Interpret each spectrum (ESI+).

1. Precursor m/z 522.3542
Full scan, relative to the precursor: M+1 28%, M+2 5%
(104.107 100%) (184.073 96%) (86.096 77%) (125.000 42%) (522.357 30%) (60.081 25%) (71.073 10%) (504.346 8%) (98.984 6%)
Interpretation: Lipid: LPC 18:1 (C26H52NO7P, [M+H]+). RT = 13.8 min CE 40.
Peaks:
  522.357: C26H53NO7P+ precursor
  504.346: C26H51NO6P+
  184.073: C5H15NO4P+
  125.000: C2H6O4P+
  104.107: C5H14NO+
  98.984: H4O4P+
  86.096: C5H12N+
  60.081: C3H10N+

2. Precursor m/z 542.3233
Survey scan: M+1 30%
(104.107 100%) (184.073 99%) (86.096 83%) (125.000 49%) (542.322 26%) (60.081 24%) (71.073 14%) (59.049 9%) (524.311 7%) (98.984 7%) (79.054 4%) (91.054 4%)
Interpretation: Lipid: LPC 20:5 (C28H48NO7P, [M+H]+). RT = 12.7 min CE 40.
Peaks:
  542.322: C28H49NO7P+ precursor
  524.311: C28H47NO6P+
  184.073: C5H15NO4P+
  125.000: C2H6O4P+
  104.107: C5H14NO+
  98.984: H4O4P+
  91.054: C7H7+
  86.096: C5H12N+
  79.054: C6H7+
  60.081: C3H10N+
  59.049: C3H7O+

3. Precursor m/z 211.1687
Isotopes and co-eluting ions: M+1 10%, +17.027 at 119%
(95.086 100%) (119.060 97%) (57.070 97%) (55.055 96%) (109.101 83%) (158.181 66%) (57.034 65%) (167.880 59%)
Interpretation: The ion is C13H23O2+. RT = 13.5 min CE 40.
Peaks:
  109.101: C8H13+
  95.086: C7H11+
  57.070: C4H9+
  57.034: C3H5O+
  55.055: C4H7+

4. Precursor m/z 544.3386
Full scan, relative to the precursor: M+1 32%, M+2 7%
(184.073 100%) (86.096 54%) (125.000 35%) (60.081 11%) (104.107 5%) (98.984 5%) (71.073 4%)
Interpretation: lysophosphatidylcholine; LPC 20:4; C28H50NO7P; [M+H]+. RT = 13.0 min CE 40.
Peaks:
  184.073: C5H15NO4P+
  125.000: C2H6O4P+
  104.107: C5H14NO+
  98.984: H4O4P+
  86.096: C5H12N+
  60.081: C3H10N+

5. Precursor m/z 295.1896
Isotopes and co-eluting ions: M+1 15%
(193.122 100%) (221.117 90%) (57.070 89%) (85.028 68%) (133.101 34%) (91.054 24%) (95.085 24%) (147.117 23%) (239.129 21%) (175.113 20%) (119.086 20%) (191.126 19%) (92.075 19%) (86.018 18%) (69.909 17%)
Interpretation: Likely formula C17H26O4 ([M+H]+, ion C17H27O4+). RT = 13.2 min CE 40.
Structure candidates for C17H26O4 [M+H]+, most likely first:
  CC(C)COC(=O)C1C2OC(=O)C3C2CC1(C)C3C(C)C, p=6%
  CC(C)COC(=O)C1C2CC3C1OC(=O)C3(C)C2C(C)C, p=5%
  CC(C)COC(=O)C1C2CC3C(C(=O)OC31C)C2C(C)C, p=5%
  tert-butyl 2-(2,4-dioxospiro[5.5]undecan-9-yl)acetate, CC(C)(C)OC(=O)CC1CCC2(CC1)CC(=O)CC(=O)C2, p=4%
  not listed, p=80%
Peaks:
  221.117: C13H17O3+
  193.122: C12H17O2+
  147.117: C11H15+
  133.101: C10H13+
  119.086: C9H11+
  95.085: C7H11+
  91.054: C7H7+
  85.028: C4H5O2+
  57.070: C4H9+

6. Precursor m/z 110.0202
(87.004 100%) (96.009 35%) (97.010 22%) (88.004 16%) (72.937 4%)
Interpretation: Unknown. RT = 13.2 min CE 40.

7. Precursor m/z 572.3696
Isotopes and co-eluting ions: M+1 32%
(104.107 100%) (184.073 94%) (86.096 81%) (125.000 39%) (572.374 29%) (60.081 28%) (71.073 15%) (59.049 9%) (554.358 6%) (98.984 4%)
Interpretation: Level 3: LPC 22:4 | C30H54NO7P | [M+H]+. RT = 13.8 min CE 40.
Peaks:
  572.374: C30H55NO7P+ precursor
  554.358: C30H53NO6P+
  184.073: C5H15NO4P+
  125.000: C2H6O4P+
  104.107: C5H14NO+
  98.984: H4O4P+
  86.096: C5H12N+
  60.081: C3H10N+
  59.049: C3H7O+

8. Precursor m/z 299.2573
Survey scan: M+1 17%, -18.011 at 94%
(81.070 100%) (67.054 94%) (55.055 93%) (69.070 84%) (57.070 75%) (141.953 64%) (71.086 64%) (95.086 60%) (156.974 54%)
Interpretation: The ion is C18H35O3+. Likely class: Fatty Acyls. RT = 12.8 min CE 40.
Peaks:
  95.086: C7H11+
  81.070: C6H9+
  71.086: C5H11+
  69.070: C5H9+
  67.054: C5H7+
  57.070: C4H9+
  55.055: C4H7+

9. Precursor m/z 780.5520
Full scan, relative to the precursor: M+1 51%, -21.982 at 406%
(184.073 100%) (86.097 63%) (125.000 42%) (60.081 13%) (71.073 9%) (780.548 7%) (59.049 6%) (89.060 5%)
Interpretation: The ion is C44H79NO8P+. Likely class: Glycerophospholipids. RT = 13.3 min CE 40.
Peaks:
  780.548: C44H79NO8P+ precursor
  184.073: C5H15NO4P+
  125.000: C2H6O4P+
  86.097: C5H12N+
  60.081: C3H10N+
  59.049: C3H7O+

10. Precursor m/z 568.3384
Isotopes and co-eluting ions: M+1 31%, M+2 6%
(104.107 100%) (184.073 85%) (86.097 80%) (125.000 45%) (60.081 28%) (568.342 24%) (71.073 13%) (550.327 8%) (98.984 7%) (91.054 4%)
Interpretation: Level 3: LPC 22:6 | C30H50NO7P | [M+H]+. RT = 13.1 min CE 40.
Peaks:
  568.342: C30H51NO7P+ precursor
  550.327: C30H49NO6P+
  184.073: C5H15NO4P+
  125.000: C2H6O4P+
  104.107: C5H14NO+
  98.984: H4O4P+
  91.054: C7H7+
  86.097: C5H12N+
  60.081: C3H10N+

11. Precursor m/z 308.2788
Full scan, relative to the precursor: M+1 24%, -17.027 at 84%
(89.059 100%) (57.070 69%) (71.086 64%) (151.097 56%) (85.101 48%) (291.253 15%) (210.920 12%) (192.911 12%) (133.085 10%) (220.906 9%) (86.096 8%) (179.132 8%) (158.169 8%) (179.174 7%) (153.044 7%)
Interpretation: Likely formula C16H34O4 ([M+NH4]+, ion C16H38NO4+). Likely class: Organooxygen compounds. RT = 13.2 min CE 40.
Structure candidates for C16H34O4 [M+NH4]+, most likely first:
  2-[2-(2-decoxyethoxy)ethoxy]ethanol, CCCCCCCCCCOCCOCCOCCO, p=49%
  2-[2-[2-(8-methylnonoxy)ethoxy]ethoxy]ethanol, CC(C)CCCCCCCOCCOCCOCCO, p=14%
  2-[2-[2-(3-methylnonoxy)ethoxy]ethoxy]ethanol, CCCCCCC(C)CCOCCOCCOCCO, p=6%
  2-[2-[2-(7-methylnonoxy)ethoxy]ethoxy]ethanol, CCC(C)CCCCCCOCCOCCOCCO, p=4%
  not listed, p=27%
Peaks:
  291.253: C16H35O4+
  151.097: C6H15O4+
  85.101: C6H13+
  71.086: C5H11+
  57.070: C4H9+

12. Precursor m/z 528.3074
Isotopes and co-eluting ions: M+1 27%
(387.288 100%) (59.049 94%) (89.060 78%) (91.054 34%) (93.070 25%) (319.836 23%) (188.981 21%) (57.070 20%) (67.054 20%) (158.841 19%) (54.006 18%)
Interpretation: lysophosphatidylethanolamine; LPE 22:5; C27H46NO7P; [M+H]+. RT = 13.3 min CE 40.
Peaks:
  387.288: C25H39O3+
  93.070: C7H9+
  91.054: C7H7+
  67.054: C5H7+
  59.049: C3H7O+
  57.070: C4H9+

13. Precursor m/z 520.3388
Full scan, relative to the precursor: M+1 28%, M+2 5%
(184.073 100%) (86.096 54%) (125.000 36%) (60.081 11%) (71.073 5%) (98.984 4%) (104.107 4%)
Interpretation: Level 3: LPC 18:2 | C26H50NO7P | [M+H]+. Double-bond position and branching are not determined. RT = 13.0 min CE 40.
Peaks:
  184.073: C5H15NO4P+
  125.000: C2H6O4P+
  104.107: C5H14NO+
  98.984: H4O4P+
  86.096: C5H12N+
  60.081: C3H10N+

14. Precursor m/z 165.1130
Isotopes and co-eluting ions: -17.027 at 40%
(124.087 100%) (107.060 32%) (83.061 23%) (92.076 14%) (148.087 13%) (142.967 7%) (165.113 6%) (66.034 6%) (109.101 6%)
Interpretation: The ion is C8H13N4+. RT = 12.8 min CE 40.
Peaks:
  165.113: C8H13N4+ precursor
  148.087: C8H10N3+
  124.087: C6H10N3+
  107.060: C6H7N2+
  83.061: C4H7N2+
  66.034: C4H4N+

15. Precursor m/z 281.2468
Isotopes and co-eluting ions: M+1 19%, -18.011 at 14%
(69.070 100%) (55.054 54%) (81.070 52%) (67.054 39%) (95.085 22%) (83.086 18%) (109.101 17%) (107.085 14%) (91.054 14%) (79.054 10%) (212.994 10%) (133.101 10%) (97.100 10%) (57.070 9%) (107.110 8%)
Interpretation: Level 3: C18H32O2 | [M+H]+ | FA 18:2 or isomer. Belongs to fatty acid. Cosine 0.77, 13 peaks. RT = 12.8 min CE 40.
Peaks:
  133.101: C10H13+
  109.101: C8H13+
  107.085: C8H11+
  97.100: C7H13+
  95.085: C7H11+
  91.054: C7H7+
  83.086: C6H11+
  81.070: C6H9+
  79.054: C6H7+
  69.070: C5H9+
  67.054: C5H7+
  57.070: C4H9+
  55.054: C4H7+

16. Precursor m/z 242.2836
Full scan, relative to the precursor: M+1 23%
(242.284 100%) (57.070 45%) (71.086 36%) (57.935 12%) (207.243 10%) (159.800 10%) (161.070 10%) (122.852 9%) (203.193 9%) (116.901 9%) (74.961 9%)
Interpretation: The ion is C16H36N+. Likely class: Organonitrogen compounds. RT = 13.2 min CE 40.
Peaks:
  242.284: C16H36N+ precursor
  71.086: C5H11+
  57.070: C4H9+

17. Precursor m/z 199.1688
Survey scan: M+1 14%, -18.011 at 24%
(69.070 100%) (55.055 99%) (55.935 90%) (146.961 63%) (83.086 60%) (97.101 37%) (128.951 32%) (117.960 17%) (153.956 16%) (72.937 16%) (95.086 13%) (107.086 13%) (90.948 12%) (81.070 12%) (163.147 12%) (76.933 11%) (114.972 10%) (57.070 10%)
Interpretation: The ion is C12H23O2+. RT = 13.6 min CE 40.
Structure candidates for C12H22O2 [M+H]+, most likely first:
  Citronellyl acetate, CC(=O)OCCC(C)CCC=C(C)C, p=21%
  3Z-Decenyl acetate, CCCCCCC=CCCOC(C)=O, p=12%
  Citronellyloxyacetaldehyde, CC(C)=CCCC(C)CCOCC=O, p=3%
  not listed, p=64%
Peaks:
  163.147: C12H19+
  107.086: C8H11+
  97.101: C7H13+
  95.086: C7H11+
  83.086: C6H11+
  81.070: C6H9+
  69.070: C5H9+
  57.070: C4H9+
  55.055: C4H7+

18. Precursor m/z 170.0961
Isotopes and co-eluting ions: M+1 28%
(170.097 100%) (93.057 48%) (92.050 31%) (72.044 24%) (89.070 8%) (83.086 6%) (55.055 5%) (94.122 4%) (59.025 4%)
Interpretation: The ion is C12H12N+. RT = 13.7 min CE 40.
Peaks:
  170.097: C12H12N+ precursor
  93.057: C6H7N+•
  92.050: C6H6N+
  55.055: C4H7+

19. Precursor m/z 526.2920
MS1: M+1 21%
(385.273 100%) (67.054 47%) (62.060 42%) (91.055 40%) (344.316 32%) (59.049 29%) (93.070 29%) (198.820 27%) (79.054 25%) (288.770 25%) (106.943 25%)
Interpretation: LPE 22:6, C27H44NO7P, [M+H]+; lysophosphatidylethanolamine by its class-specific fragments. RT = 13.1 min CE 40.
Peaks:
  385.273: C25H37O3+
  93.070: C7H9+
  91.055: C7H7+
  79.054: C6H7+
  67.054: C5H7+
  62.060: C2H8NO+
  59.049: C3H7O+

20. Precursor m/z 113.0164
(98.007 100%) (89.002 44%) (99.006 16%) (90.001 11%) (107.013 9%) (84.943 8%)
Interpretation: Not annotated. RT = 14.1 min CE 40.

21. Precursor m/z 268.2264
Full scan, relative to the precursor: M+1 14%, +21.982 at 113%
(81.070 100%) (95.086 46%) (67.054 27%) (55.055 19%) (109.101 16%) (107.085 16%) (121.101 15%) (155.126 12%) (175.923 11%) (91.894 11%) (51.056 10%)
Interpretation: The ion is C16H30NO2+. RT = 12.7 min CE 40.
Peaks:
  121.101: C9H13+
  109.101: C8H13+
  107.085: C8H11+
  95.086: C7H11+
  81.070: C6H9+
  67.054: C5H7+
  55.055: C4H7+

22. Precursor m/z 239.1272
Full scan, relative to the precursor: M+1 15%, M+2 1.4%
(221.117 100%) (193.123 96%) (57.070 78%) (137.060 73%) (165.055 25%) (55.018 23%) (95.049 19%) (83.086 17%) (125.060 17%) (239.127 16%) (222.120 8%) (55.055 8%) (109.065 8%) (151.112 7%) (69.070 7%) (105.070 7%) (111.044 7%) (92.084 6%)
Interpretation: The ion is C13H19O4+. RT = 13.1 min CE 40.
Peaks:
  239.127: C13H19O4+ precursor
  221.117: C13H17O3+
  193.123: C12H17O2+
  165.055: C9H9O3+
  151.112: C10H15O+
  137.060: C8H9O2+
  125.060: C7H9O2+
  111.044: C6H7O2+
  109.065: C7H9O+
  105.070: C8H9+
  95.049: C6H7O+
  83.086: C6H11+
  69.070: C5H9+
  57.070: C4H9+
  55.055: C4H7+
  55.018: C3H3O+

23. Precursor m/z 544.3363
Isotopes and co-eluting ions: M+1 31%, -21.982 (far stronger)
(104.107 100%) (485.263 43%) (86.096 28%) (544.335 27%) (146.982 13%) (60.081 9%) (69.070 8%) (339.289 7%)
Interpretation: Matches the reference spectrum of LPC 18:1: C26H52NO7P, ion [M+Na]+. The chain is known only by its carbons and double bonds. Belongs to lysophosphatidylcholine. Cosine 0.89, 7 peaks. RT = 13.8 min CE 40.
Peaks:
  544.335: C26H52NNaO7P+ precursor
  485.263: C23H43NaO7P+
  339.289: C21H39O3+
  146.982: C2H5NaO4P+
  104.107: C5H14NO+
  86.096: C5H12N+

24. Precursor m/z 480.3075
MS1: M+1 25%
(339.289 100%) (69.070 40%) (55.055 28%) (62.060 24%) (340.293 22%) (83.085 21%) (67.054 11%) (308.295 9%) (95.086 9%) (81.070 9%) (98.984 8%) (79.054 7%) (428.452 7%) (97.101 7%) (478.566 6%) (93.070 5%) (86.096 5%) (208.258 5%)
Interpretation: Lipid: LPE 18:1 (C23H46NO7P, [M+H]+). RT = 13.7 min CE 40.
Peaks:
  339.289: C21H39O3+
  308.295: C20H38NO+
  98.984: H4O4P+
  97.101: C7H13+
  95.086: C7H11+
  93.070: C7H9+
  83.085: C6H11+
  81.070: C6H9+
  79.054: C6H7+
  69.070: C5H9+
  67.054: C5H7+
  62.060: C2H8NO+
  55.055: C4H7+

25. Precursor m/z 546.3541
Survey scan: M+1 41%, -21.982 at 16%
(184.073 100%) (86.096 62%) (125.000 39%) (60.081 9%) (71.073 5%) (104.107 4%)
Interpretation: Lipid: LPC 20:3 (C28H52NO7P, [M+H]+). RT = 13.3 min CE 40.
Peaks:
  184.073: C5H15NO4P+
  125.000: C2H6O4P+
  104.107: C5H14NO+
  86.096: C5H12N+
  60.081: C3H10N+

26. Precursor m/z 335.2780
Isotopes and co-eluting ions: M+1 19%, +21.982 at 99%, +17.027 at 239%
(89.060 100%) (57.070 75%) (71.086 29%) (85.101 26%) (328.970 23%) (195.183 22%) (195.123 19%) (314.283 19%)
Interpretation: Likely formula C18H38O5 ([M+H]+, ion C18H39O5+). Likely class: Organooxygen compounds. RT = 13.5 min CE 40.
Structure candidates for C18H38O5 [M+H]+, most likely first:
  2-[2-[2-(2-decoxyethoxy)ethoxy]ethoxy]ethanol, CCCCCCCCCCOCCOCCOCCOCCO, p=46%
  2-[2-[2-[2-(3-methylnonoxy)ethoxy]ethoxy]ethoxy]ethanol, CCCCCCC(C)CCOCCOCCOCCOCCO, p=6%
  not listed, p=48%
Peaks:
  195.123: C8H19O5+
  85.101: C6H13+
  71.086: C5H11+
  57.070: C4H9+

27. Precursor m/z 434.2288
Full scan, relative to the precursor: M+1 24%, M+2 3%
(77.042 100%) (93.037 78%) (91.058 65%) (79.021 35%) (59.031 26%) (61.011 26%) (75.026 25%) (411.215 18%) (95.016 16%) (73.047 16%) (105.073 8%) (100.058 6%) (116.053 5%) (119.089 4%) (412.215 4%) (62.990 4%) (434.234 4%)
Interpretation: Not annotated. RT = 13.7 min CE 40.

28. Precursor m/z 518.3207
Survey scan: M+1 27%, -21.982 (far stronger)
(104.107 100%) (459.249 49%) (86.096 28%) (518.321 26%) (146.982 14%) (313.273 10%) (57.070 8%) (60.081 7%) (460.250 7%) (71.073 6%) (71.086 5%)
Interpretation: LPC 16:0, C24H50NO7P, [M+Na]+ (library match). Belongs to lysophosphatidylcholine. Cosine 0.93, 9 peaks. RT = 13.6 min CE 40.
Peaks:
  518.321: C24H50NNaO7P+ precursor
  459.249: C21H41NaO7P+
  313.273: C19H37O3+
  146.982: C2H5NaO4P+
  104.107: C5H14NO+
  86.096: C5H12N+
  71.086: C5H11+
  60.081: C3H10N+
  57.070: C4H9+

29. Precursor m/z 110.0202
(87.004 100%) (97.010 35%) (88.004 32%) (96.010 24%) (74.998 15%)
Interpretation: Not annotated. RT = 14.0 min CE 40.

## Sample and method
Organism: Canis lupus familiaris
Acquired on: Thermo Q Exactive Orbitrap
Sample metadata: material: serum; chromatography: Reversed phase; ACE Excel 2 C18-PFP (100 x 2.1mm, 2um)
Study: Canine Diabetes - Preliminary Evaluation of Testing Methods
